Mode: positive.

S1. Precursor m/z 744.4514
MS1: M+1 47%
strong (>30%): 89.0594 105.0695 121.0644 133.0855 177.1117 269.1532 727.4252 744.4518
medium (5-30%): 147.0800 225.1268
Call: Ion C38H66NO13+, likely [M+NH4]+ of C38H62O13; structure open. Confidence 0.89. Observed at 111 s. Energy setting: 35.

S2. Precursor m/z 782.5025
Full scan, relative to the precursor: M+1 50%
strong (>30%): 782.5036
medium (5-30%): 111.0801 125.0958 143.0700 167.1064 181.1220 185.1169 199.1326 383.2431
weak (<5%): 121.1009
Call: Main product ions: 199.1326 C11H19O3+, 181.1220 C11H17O2+, 167.1064 C10H15O2+. Composition C42H72NO12+; not identified further. Confidence 1.00. Observed at 154 s. Energy setting: 35.

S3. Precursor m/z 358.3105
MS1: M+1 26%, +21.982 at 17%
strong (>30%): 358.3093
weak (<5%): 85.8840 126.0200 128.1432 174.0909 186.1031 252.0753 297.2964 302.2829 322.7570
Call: Not annotated. Observed at 149 s. Energy setting: 35.

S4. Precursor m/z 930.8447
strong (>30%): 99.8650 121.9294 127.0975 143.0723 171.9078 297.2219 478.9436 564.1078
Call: Not annotated. Observed at 86 s. Energy setting: 35.

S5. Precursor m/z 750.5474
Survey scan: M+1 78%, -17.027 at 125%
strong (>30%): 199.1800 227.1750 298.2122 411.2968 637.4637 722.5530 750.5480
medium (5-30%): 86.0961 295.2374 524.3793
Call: Peaks explained: 637.4637 C33H61N6O6+, 298.2122 C15H28N3O3+, 227.1750 C12H23N2O2+. Ion C39H72N7O7+, likely [M+H]+ of C39H71N7O7; structure open. Likely class: Carboxylic acids and derivatives. Confidence 0.98. Observed at 133 s. Energy setting: 35.
Chance of each structure for C39H71N7O7 [M+H]+: CC(C)CC1NC(=O)C(C)NC(=O)C(CC(C)C)NC(=O)C(CC(C)C)NC(=O)C(CC(C)C)NC(=O)C(CC(C)C)NC(=O)C(CC(C)C)NC1=O (in silico) (0.13); none of these (0.87)

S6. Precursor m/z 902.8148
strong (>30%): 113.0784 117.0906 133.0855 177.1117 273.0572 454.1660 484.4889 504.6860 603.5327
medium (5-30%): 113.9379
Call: Fragments: 603.5327 C39H71O4+, 117.0906 C6H13O2+. Tentative composition C57H108NO6+. Observed at 84 s. Energy setting: 35.

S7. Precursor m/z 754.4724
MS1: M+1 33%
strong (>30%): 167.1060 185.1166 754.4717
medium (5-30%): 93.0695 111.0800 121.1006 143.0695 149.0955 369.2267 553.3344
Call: Fragment formulas: 369.2267 C20H33O6+, 185.1166 C10H17O3+, 167.1060 C10H15O2+. Composition C40H68NO12+; not identified further. Likely class: Macrolides and analogues. Confidence 1.00. Observed at 145 s. Energy setting: 35.

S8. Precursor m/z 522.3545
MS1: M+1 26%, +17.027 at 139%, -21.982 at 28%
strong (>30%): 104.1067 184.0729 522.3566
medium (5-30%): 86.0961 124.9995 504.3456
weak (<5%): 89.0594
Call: Fragment formulas: 184.0729 C5H15NO4P+, 124.9995 C2H6O4P+, 104.1067 C5H14NO+, 86.0961 C5H12N+. Lipid: LPC 18:1 (C26H52NO7P, [M+H]+). Observed at 148 s. Energy setting: 35.

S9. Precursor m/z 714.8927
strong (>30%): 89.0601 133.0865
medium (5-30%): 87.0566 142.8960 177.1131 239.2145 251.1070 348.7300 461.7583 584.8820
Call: Not annotated. Observed at 80 s. Energy setting: 35.

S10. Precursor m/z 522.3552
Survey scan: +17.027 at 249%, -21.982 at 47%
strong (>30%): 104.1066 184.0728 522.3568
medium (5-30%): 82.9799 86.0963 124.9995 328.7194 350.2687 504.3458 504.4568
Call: Assigned ions: 184.0728 C5H15NO4P+, 124.9995 C2H6O4P+, 104.1066 C5H14NO+, 86.0963 C5H12N+. LPC 18:1, C26H52NO7P, [M+H]+; lysophosphatidylcholine by its class-specific fragments. Observed at 151 s. Energy setting: 35.

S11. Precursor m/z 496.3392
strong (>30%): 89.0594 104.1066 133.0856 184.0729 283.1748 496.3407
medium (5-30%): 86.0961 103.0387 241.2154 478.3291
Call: Peaks explained: 478.3291 C24H49NO6P+, 241.2154 C15H29O2+, 184.0729 C5H15NO4P+, 104.1066 C5H14NO+, 103.0387 C4H7O3+, 86.0961 C5H12N+. Composition C24H51NO7P+; not identified further. Likely class: Glycerophospholipids. Confidence 0.99. Observed at 147 s. Energy setting: 35.

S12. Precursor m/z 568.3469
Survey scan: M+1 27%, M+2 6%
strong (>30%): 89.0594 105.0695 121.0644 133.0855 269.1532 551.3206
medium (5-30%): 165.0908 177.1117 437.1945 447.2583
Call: Fragment formulas: 551.3206 C30H47O9+, 269.1532 C18H21O2+, 177.1117 C8H17O4+, 121.0644 C8H9O+, 105.0695 C8H9+, 89.0594 C4H9O2+. Ion C30H50NO9+, likely [M+NH4]+ of C30H46O9; structure open. Confidence 0.87. Observed at 113 s. Energy setting: 35.
Chance of each structure for C30H46O9 [M+NH4]+: CC(c1ccccc1)c1ccc(OCCOCCOCCOCCOCCOCCOCCOCCO)cc1 (in silico) (0.10); none of these (0.90)

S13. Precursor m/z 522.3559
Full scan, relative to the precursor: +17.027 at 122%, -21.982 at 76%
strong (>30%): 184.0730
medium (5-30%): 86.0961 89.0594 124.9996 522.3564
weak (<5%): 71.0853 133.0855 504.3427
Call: Main product ions: 184.0730 C5H15NO4P+, 86.0961 C5H12N+. Composition C26H53NO7P+; not identified further. Likely class: Glycerophospholipids. Confidence 1.00. Observed at 142 s. Energy setting: 35.

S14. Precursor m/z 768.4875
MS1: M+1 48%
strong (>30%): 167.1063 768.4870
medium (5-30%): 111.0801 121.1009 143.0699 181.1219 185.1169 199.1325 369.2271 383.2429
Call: Main product ions: 369.2271 C20H33O6+, 185.1169 C10H17O3+, 167.1063 C10H15O2+, 143.0699 C7H11O3+. [M+NH4]+, C41H66O12, CCC1CC2CCC(O2)C(C)C(=O)OC(C)CC2CCC(O2)C(C)C(=O)OC(C)CC2CCC(O2)C(C)C(=O)OC(C)CC2CCC(O2)C(C)C(=O)O1, Monactin [level 2]. Observed at 153 s. Energy setting: 35.

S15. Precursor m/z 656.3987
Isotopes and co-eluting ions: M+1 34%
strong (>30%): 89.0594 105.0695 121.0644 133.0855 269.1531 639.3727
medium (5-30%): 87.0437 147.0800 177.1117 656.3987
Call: Assigned ions: 121.0644 C8H9O+, 105.0695 C8H9+, 89.0594 C4H9O2+. Ion C34H58NO11+, likely [M+NH4]+ of C34H54O11; structure open. Confidence 0.97. Observed at 106 s. Energy setting: 35.
Chance of each structure for C34H54O11 [M+NH4]+: CC(c1ccccc1)c1ccc(OCCOCCOCCOCCOCCOCCOCCOCCOCCOCCO)cc1 (in silico) (0.08); CC(c1ccccc1)c1ccccc1OCCOCCOCCOCCOCCOCCOCCOCCOCCOCCO (in silico) (0.03); none of these (0.89)

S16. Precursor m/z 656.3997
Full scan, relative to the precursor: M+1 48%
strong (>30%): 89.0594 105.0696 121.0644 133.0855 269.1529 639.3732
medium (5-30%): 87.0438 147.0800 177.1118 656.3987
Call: Fragments: 639.3732 C34H55O11+, 269.1529 C18H21O2+, 177.1118 C8H17O4+, 121.0644 C8H9O+, 105.0696 C8H9+, 89.0594 C4H9O2+. Ion C34H58NO11+, likely [M+NH4]+ of C34H54O11; structure open. Confidence 0.97. Observed at 113 s. Energy setting: 35.
Chance of each structure for C34H54O11 [M+NH4]+: CC(c1ccccc1)c1ccc(OCCOCCOCCOCCOCCOCCOCCOCCOCCOCCO)cc1 (in silico) (0.08); CC(c1ccccc1)c1ccccc1OCCOCCOCCOCCOCCOCCOCCOCCOCCOCCO (in silico) (0.03); none of these (0.89)

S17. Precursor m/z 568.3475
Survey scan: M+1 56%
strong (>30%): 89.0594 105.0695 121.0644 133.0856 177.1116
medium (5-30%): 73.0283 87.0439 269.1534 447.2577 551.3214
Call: Main product ions: 121.0644 C8H9O+, 105.0695 C8H9+, 89.0594 C4H9O2+. Ion C30H50NO9+, likely [M+NH4]+ of C30H46O9; structure open. Confidence 0.87. Observed at 116 s. Energy setting: 35.
Chance of each structure for C30H46O9 [M+NH4]+: CC(c1ccccc1)c1ccc(OCCOCCOCCOCCOCCOCCOCCOCCO)cc1 (in silico) (0.10); none of these (0.90)

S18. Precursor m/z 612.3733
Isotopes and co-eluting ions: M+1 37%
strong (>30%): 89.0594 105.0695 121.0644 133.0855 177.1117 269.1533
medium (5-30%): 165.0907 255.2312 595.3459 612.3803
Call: Main product ions: 121.0644 C8H9O+, 105.0695 C8H9+, 89.0594 C4H9O2+. Ion C32H54NO10+, likely [M+NH4]+ of C32H50O10; structure open. Confidence 0.87. Observed at 115 s. Energy setting: 35.
Chance of each structure for C32H50O10 [M+NH4]+: CC(c1ccccc1)c1ccc(OCCOCCOCCOCCOCCOCCOCCOCCOCCO)cc1 (in silico) (0.09); OCCOCCOCCOCCOCCOCCOCCOCCOCCOc1ccccc1CCc1ccccc1 (in silico) (0.03); none of these (0.88)

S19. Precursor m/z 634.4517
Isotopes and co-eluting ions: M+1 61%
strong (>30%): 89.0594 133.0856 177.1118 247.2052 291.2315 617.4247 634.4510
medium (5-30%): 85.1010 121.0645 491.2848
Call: Peaks explained: 617.4247 C33H61O10+, 291.2315 C19H31O2+, 89.0594 C4H9O2+. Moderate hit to Nonoxynol-9, CCCCCCCCCc1ccc(OCCOCCOCCOCCOCCOCCOCCOCCOCCO)cc1; C33H60O10 as [M+NH4]+. The formula is firmer than the structure. Class: Phenol ethers. Observed at 133 s. Energy setting: 35.

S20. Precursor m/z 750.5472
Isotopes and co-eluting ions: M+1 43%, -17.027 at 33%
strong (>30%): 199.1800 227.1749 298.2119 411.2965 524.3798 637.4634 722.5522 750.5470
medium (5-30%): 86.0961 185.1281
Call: Fragment formulas: 637.4634 C33H61N6O6+, 227.1749 C12H23N2O2+. Ion C39H72N7O7+, likely [M+H]+ of C39H71N7O7; structure open. Confidence 0.99. Observed at 130 s. Energy setting: 35.
Chance of each structure for C39H71N7O7 [M+H]+: CC(C)CC1NC(=O)C(C)NC(=O)C(CC(C)C)NC(=O)C(CC(C)C)NC(=O)C(CC(C)C)NC(=O)C(CC(C)C)NC(=O)C(CC(C)C)NC1=O (in silico) (0.13); none of these (0.87)

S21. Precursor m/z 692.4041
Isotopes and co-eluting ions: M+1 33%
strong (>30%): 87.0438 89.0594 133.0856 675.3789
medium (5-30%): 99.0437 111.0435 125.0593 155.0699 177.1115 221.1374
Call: Fragments: 675.3789 C30H59O16+, 89.0594 C4H9O2+, 87.0438 C4H7O2+. Ion C30H62NO16+, likely [M+NH4]+ of C30H58O16; structure open. Confidence 0.93. Observed at 99 s. Energy setting: 35.

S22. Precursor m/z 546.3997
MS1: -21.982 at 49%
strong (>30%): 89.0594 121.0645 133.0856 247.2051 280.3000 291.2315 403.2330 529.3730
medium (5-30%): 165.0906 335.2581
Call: Fragments: 529.3730 C29H53O8+, 291.2315 C19H31O2+, 121.0645 C8H9O+. Composition C29H56NO8+; not identified further. Confidence 1.00. Observed at 132 s. Energy setting: 35.

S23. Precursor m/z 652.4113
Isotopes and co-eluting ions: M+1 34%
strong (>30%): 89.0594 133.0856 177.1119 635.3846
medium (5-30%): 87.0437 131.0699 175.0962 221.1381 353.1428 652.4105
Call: Main product ions: 221.1381 C10H21O5+, 177.1119 C8H17O4+, 175.0962 C8H15O4+, 131.0699 C6H11O3+, 89.0594 C4H9O2+, 87.0437 C4H7O2+. [M+NH4]+ of C28H58O15. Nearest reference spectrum HO-PEG14-OH, OCCOCCOCCOCCOCCOCCOCCOCCOCCOCCOCCOCCOCCOCCO; the fit is partial, so an isomer is as likely. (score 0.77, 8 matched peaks). Observed at 100 s. Energy setting: 35.

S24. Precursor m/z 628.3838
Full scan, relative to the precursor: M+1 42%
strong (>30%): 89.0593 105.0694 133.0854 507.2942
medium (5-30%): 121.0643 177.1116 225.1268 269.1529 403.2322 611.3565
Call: Fragment formulas: 507.2942 C28H43O8+, 403.2322 C20H35O8+, 225.1268 C16H17O+, 105.0694 C8H9+. Tentative composition C36H54NO8+. Confidence 0.78. Observed at 124 s. Energy setting: 35.

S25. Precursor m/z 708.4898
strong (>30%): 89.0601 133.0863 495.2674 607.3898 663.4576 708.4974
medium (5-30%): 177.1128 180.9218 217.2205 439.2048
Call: No confident match or formula. Observed at 90 s. Energy setting: 35.

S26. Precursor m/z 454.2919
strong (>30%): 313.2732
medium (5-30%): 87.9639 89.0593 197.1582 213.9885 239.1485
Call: Fragments: 313.2732 C19H37O3+, 89.0593 C4H9O2+. lysophosphatidylethanolamine; LPE 16:0; C21H44NO7P; [M+H]+. Observed at 147 s. Energy setting: 35.

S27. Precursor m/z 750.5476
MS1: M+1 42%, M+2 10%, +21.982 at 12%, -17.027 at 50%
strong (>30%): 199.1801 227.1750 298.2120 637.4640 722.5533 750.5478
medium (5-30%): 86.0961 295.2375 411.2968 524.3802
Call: Peaks explained: 637.4640 C33H61N6O6+, 227.1750 C12H23N2O2+. Ion C39H72N7O7+, likely [M+H]+ of C39H71N7O7; structure open. Confidence 0.99. Observed at 124 s. Energy setting: 35.
Chance of each structure for C39H71N7O7 [M+H]+: CC(C)CC1NC(=O)C(C)NC(=O)C(CC(C)C)NC(=O)C(CC(C)C)NC(=O)C(CC(C)C)NC(=O)C(CC(C)C)NC(=O)C(CC(C)C)NC1=O (in silico) (0.13); none of these (0.87)

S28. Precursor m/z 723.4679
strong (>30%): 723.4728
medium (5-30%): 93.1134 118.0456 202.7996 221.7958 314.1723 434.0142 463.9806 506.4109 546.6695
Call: Not annotated. Observed at 139 s. Energy setting: 35.

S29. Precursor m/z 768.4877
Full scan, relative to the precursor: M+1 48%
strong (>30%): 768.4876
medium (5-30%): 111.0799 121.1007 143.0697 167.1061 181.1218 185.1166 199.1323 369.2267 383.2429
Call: Fragments: 383.2429 C21H35O6+, 369.2267 C20H33O6+, 185.1166 C10H17O3+, 181.1218 C11H17O2+, 167.1061 C10H15O2+, 111.0799 C7H11O+. [M+NH4]+, C41H66O12, CCC1CC2CCC(O2)C(C)C(=O)OC(C)CC2CCC(O2)C(C)C(=O)OC(C)CC2CCC(O2)C(C)C(=O)OC(C)CC2CCC(O2)C(C)C(=O)O1, Monactin [level 2]. Observed at 146 s. Energy setting: 35.

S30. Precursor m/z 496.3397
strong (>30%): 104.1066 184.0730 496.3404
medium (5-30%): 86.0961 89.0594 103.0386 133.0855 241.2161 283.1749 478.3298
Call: Fragments: 184.0730 C5H15NO4P+, 104.1066 C5H14NO+. Composition C24H51NO7P+; not identified further. Likely class: Glycerophospholipids. Confidence 1.00. Observed at 142 s. Energy setting: 35.

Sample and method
Source: Homo sapiens
Acquired on: Obitrap ID-X Tribrid
Decomposition stage: Skeletonised
Material: tibial bone
Clinical group: deceased body donor
Method: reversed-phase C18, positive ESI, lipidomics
Time: 219 days post-mortem
Data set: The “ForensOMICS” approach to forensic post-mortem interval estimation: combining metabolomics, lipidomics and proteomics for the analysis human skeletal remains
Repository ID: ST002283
